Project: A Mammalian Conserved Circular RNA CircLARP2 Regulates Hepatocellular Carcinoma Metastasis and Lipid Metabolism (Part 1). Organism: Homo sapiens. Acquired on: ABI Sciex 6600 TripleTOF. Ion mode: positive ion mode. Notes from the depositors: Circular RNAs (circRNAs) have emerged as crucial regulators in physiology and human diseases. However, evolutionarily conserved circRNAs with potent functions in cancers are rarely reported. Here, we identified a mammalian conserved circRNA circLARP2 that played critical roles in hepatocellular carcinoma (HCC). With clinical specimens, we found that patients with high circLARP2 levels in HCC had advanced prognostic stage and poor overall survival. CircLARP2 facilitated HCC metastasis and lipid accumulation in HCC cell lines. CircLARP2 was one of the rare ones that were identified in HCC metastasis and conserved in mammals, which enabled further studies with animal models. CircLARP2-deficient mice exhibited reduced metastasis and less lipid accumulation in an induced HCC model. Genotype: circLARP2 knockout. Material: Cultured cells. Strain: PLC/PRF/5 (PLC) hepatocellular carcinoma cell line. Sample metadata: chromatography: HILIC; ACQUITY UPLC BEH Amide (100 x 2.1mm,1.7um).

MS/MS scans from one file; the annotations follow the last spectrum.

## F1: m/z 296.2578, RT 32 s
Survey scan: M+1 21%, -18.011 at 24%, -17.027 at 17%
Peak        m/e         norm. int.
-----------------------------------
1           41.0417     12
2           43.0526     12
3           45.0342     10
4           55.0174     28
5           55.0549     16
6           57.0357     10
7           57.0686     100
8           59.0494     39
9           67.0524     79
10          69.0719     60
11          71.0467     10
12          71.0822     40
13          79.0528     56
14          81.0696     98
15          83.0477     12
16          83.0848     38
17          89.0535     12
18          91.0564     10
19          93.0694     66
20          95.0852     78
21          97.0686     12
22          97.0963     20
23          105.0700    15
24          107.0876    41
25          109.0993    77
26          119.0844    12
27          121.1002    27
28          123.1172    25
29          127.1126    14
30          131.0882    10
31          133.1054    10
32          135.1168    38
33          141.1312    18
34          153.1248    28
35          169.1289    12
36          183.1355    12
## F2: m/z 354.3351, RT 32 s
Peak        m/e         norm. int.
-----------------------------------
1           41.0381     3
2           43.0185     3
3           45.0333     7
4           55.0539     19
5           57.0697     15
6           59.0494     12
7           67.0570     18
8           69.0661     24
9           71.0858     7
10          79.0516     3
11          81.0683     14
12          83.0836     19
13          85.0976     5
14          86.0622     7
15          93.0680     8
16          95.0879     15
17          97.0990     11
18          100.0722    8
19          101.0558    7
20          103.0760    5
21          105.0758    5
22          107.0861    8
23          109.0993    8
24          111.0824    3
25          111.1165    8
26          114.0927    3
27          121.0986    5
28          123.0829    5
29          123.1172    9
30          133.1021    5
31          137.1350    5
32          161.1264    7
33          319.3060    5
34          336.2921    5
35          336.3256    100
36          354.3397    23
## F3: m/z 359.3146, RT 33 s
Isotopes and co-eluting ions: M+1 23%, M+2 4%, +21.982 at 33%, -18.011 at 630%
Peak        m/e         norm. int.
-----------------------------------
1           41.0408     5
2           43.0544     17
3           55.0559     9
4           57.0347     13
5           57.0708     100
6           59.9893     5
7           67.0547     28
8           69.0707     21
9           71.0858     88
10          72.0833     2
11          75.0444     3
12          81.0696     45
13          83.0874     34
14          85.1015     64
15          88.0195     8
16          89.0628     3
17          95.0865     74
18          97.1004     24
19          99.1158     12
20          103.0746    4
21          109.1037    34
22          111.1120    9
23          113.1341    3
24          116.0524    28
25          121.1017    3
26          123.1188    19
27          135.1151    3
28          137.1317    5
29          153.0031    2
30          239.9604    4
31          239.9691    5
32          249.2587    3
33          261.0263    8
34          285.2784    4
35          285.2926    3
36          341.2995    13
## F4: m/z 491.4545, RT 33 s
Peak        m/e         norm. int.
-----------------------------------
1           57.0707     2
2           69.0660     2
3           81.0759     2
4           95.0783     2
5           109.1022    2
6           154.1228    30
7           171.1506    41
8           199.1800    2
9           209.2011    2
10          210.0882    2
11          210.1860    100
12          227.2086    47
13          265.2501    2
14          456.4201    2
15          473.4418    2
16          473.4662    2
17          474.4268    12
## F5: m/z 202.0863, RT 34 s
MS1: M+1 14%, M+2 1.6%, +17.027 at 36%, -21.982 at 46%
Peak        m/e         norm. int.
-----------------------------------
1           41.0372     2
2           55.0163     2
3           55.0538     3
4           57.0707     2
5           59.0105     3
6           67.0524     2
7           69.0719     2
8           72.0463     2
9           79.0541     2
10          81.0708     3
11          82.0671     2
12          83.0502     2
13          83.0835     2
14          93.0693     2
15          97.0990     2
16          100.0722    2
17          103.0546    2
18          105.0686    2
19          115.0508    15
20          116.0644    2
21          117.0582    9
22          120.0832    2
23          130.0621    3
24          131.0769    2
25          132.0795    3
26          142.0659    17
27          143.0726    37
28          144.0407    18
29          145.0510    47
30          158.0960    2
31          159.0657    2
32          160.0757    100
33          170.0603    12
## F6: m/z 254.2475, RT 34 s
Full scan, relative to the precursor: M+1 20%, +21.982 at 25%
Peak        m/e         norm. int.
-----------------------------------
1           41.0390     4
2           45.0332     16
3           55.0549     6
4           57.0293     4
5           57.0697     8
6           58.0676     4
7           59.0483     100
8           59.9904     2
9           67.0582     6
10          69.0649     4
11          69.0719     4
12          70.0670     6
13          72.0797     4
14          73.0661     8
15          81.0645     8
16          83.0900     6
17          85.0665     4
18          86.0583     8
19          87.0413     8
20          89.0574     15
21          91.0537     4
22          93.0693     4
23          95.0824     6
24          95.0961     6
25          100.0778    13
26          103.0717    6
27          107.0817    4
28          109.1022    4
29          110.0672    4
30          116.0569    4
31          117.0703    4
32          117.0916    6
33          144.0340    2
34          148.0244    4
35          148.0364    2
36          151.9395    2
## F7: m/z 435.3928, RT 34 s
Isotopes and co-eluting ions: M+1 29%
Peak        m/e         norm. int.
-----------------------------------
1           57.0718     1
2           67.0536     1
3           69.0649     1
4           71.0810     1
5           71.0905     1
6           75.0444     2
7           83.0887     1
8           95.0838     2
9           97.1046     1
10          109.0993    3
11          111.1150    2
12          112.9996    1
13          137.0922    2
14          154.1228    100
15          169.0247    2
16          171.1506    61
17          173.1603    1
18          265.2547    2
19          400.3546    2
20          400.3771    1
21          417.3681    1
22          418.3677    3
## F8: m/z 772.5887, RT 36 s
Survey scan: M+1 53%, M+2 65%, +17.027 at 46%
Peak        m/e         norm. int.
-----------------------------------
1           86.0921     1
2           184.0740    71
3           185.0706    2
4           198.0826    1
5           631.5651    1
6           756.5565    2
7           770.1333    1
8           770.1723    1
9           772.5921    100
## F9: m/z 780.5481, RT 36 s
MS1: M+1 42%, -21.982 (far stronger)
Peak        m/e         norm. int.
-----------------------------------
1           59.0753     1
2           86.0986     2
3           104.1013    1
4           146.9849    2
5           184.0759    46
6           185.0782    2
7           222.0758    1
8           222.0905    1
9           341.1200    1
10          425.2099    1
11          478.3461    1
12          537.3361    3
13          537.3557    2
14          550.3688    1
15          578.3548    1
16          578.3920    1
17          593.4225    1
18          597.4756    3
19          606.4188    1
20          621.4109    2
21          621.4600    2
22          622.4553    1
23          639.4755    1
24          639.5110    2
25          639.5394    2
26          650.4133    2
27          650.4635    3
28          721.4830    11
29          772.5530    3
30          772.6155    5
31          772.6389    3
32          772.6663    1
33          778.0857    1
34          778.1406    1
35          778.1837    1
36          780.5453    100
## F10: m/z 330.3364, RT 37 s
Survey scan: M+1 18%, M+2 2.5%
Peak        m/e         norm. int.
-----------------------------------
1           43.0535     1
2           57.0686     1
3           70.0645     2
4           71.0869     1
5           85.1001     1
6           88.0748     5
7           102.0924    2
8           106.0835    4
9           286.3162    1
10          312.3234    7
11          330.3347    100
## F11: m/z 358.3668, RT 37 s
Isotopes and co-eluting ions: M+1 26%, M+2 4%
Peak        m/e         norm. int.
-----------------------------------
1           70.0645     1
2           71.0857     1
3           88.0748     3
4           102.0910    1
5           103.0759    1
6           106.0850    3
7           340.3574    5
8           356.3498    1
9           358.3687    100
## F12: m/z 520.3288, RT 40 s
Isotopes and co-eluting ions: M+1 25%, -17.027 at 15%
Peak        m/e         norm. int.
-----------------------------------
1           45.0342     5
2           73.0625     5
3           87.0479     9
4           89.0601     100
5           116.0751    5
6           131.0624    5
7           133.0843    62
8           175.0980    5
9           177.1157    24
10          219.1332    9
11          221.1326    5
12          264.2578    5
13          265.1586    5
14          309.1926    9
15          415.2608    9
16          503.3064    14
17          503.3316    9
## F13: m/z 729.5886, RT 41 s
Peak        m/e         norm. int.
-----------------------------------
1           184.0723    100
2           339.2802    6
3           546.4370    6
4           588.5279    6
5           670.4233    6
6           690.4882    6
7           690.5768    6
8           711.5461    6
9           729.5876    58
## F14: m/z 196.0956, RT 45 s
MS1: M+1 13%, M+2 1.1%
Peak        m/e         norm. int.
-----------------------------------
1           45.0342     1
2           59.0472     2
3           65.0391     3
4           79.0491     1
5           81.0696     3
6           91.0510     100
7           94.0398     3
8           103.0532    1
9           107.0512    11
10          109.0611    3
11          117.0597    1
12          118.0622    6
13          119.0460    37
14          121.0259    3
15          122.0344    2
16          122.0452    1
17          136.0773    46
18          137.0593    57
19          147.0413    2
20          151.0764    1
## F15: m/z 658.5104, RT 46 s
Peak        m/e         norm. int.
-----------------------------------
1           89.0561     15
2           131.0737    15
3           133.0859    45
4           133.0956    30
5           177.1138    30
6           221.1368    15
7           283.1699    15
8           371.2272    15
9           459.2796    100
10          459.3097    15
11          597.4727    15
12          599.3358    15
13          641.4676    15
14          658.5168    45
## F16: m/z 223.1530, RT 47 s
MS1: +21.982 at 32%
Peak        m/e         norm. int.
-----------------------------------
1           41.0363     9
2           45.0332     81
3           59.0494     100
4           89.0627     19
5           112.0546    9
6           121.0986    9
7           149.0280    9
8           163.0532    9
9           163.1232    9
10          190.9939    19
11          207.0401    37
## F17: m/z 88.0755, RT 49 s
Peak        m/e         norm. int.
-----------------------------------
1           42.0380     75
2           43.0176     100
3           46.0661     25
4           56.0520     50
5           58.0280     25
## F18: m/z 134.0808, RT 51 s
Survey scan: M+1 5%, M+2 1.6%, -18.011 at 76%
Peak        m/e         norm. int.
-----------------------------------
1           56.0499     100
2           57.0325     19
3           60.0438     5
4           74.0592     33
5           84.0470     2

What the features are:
F1 (296.2578): The ion is C18H34NO2+.
Peak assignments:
- 135.1168: C10H15+
- 127.1126: C8H15O+
- 123.1172: C9H15+
- 121.1002: C9H13+
- 119.0844: C9H11+
- 105.0700: C8H9+
- 95.0852: C7H11+
- 93.0694: C7H9+
- 83.0848: C6H11+
- 83.0477: C5H7O+
- 81.0696: C6H9+
- 79.0528: C6H7+
- 59.0494: C3H7O+
- 57.0686: C4H9+
- 55.0549: C4H7+
- 55.0174: C3H3O+
- 45.0342: C2H5O+
F2 (354.3351): The ion is C22H44NO2+.
Peak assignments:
- 354.3397: C22H44NO2+ precursor
- 336.3256: C22H42NO+
- 133.1021: C10H13+
- 123.1172: C9H15+
- 111.1165: C8H15+
- 107.0861: C8H11+
- 103.0760: C5H11O2+
- 81.0683: C6H9+
- 71.0858: C5H11+
- 59.0494: C3H7O+
- 57.0697: C4H9+
- 55.0539: C4H7+
- 45.0333: C2H5O+
F3 (359.3146): Lipid MG 18:0 (C21H42O4, [M+H]+), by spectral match. Branching and the place of the chain on the backbone are not determined. Class: monoacylglycerol.
Peak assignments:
- 137.1317: C10H17+
- 121.1017: C9H13+
- 99.1158: C7H15+
- 97.1004: C7H13+
- 95.0865: C7H11+
- 85.1015: C6H13+
- 81.0696: C6H9+
- 75.0444: C3H7O2+
- 71.0858: C5H11+
- 69.0707: C5H9+
- 67.0547: C5H7+
- 57.0708: C4H9+
- 57.0347: C3H5O+
F4 (491.4545): The ion is C31H59N2O2+.
Peak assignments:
- 474.4268: C31H56NO2+
- 210.1860: C13H24NO+
- 171.1506: C9H19N2O+
- 154.1228: C9H16NO+
F5 (202.0863): Ion formula probably C12H12NO2+.
Peak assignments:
- 170.0603: C11H8NO+
- 160.0757: C10H10NO+
- 142.0659: C10H8N+
F6 (254.2475): The ion is C16H32NO+. Another ion of the same compound would help confirm this.
Peak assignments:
- 109.1022: C8H13+
- 93.0693: C7H9+
- 91.0537: C7H7+
- 73.0661: C4H9O+
- 72.0797: C4H10N+
- 59.0483: C3H7O+
- 57.0697: C4H9+
- 55.0549: C4H7+
- 45.0332: C2H5O+
- 41.0390: C3H5+
F7 (435.3928): The ion is C27H51N2O2+.
Peak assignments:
- 171.1506: C9H19N2O+
- 154.1228: C9H16NO+
F8 (772.5887): Ion formula probably C43H83NO8P+.
F9 (780.5481): The ion is C42H80NNaO8P+. Class: Glycerophospholipids. Another ion of the same compound would help confirm this.
Peak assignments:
- 780.5453: C42H80NNaO8P+ precursor
- 721.4830: C39H71NaO8P+
- 184.0759: C12H10NO+
F10 (330.3364): The ion is C20H44NO2+.
Peak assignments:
- 330.3347: C20H44NO2+ precursor
- 312.3234: C20H42NO+
- 85.1001: C6H13+
- 71.0869: C5H11+
- 57.0686: C4H9+
- 43.0535: C3H7+
F11 (358.3668): The ion is C22H48NO2+.
Peak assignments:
- 358.3687: C22H48NO2+ precursor
- 340.3574: C22H46NO+
- 103.0759: C5H11O2+
- 71.0857: C5H11+
F12 (520.3288): The ion is C22H50NO12+.
Peak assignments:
- 503.3064: C22H47O12+
- 265.1586: C19H21O+
- 221.1326: C17H17+
- 133.0843: C6H13O3+
- 89.0601: C4H9O2+
- 45.0342: C2H5O+
F13 (729.5886): Level 3: SM 36:2;O2 | C41H81N2O6P | [M+H]+.
Peak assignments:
- 729.5876: C41H82N2O6P+ precursor
- 690.5768: C39H81NO6P+
- 184.0723: C5H15NO4P+
F14 (196.0956): Level 2: Tyrosine methyl ester | C10H13NO3 | [M+H]+ | COC(=O)C(N)Cc1ccc(O)cc1. Belongs to Organic acids and derivatives > Carboxylic acids and derivatives.
Peak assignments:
- 151.0764: C9H11O2+
- 137.0593: C8H9O2+
- 81.0696: C6H9+
F15 (658.5104): The ion is C33H72NO11+.
Peak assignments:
- 658.5168: C33H72NO11+ precursor
- 459.2796: C20H43O11+
- 371.2272: C16H35O9+
- 283.1699: C19H23O2+
- 221.1368: C10H21O5+
- 133.0859: C6H13O3+
F16 (223.1530): Likely formula C10H22O5 ([M+H]+, ion C10H23O5+). Class: Organooxygen compounds.
Structure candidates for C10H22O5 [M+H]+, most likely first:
- Tetraglyme, COCCOCCOCCOCCOC: 0.26
- COCCOCCCOCCOCCO (in silico): 0.05
- CC(O)COC(C)COCCOCCO (in silico): 0.03
- none of these: 0.66
Peak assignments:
- 59.0494: C3H7O+
- 45.0332: C2H5O+
F17 (88.0755): Likely formula C4H9NO ([M+H]+, ion C4H10NO+).
Structure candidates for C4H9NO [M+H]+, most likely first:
- Dimethylacetamide, CC(=O)N(C)C: 0.41
- methyl N-methylethanimidate, CN=C(C)OC: 0.03
- none of these: 0.56
Peak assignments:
- 58.0280: C2H4NO+
- 46.0661: C2H8N+
- 43.0176: C2H3O+
F18 (134.0808): Likely formula C5H11NO3 ([M+H]+, ion C5H12NO3+). Class: Carboxylic acids and derivatives.
Structure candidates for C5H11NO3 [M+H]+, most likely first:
- methyl (2S,3S)-2-amino-3-hydroxybutanoate, COC(=O)C(N)C(C)O: 0.19
- N-(1,1-dihydroxypropan-2-yl)acetamide, CC(=O)NC(C)C(O)O: 0.15
- none of these: 0.66
Peak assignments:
- 74.0592: C3H8NO+
- 60.0438: C2H6NO+
- 57.0325: C3H5O+
- 56.0499: C3H6N+
